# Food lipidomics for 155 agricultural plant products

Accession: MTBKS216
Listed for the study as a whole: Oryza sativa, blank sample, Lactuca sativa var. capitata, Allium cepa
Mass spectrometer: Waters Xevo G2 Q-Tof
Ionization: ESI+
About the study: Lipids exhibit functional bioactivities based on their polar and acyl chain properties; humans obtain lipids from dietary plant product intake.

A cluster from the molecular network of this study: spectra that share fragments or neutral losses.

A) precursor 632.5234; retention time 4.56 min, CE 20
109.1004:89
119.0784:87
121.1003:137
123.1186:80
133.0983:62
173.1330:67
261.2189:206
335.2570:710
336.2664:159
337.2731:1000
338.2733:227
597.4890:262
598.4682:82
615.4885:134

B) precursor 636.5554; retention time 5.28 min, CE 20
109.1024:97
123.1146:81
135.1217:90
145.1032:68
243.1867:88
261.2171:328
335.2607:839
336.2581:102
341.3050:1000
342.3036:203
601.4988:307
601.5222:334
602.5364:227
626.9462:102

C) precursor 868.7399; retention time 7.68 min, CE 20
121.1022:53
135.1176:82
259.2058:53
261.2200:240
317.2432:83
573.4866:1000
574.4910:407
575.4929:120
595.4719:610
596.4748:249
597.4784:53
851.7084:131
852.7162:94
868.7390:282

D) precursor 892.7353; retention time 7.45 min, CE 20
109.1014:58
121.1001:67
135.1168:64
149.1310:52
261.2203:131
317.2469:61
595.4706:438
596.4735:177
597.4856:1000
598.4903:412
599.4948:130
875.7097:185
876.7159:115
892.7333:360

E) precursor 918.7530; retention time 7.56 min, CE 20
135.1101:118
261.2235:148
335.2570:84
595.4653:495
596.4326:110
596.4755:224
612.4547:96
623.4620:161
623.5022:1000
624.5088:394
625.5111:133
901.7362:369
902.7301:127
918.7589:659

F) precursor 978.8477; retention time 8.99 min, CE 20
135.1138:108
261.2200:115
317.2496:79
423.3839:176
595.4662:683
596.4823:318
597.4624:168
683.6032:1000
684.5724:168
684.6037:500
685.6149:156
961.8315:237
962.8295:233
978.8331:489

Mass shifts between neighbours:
D = A +C18H28O (260.2119)
B = A +H4 (4.0320)
D = C +C2 (23.9954)
F = D +C6H14 (86.1124)
E = D +C2H2 (26.0178)

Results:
A: DG 18:2_18:3, C39H66O5, [M+NH4]+; diacylglycerol by its class-specific fragments.
D: Main product ions: 875.7097 C57H95O6+, 597.4856 C39H65O4+, 595.4706 C39H63O4+, 261.2203 C18H29O+. triacylglycerol; TG 54:8; C57H94O6; [M+NH4]+. Only the total of carbons and double bonds is known.
B: Ion formula C39H74NO5+; adduct and structure open.
C: [M+NH4]+ of TG 52:6, C55H94O6 (rule-based lipid annotation).
F: triacylglycerol; TG 60:7; C63H108O6; [M+NH4]+.
E: Main product ions: 901.7362 C59H97O6+, 623.5022 C41H67O4+, 623.4620 C40H63O5+, 261.2235 C18H29O+. Ion formula C59H100NO6+; adduct and structure open. Likely class: Glycerolipids. Confidence 0.98.
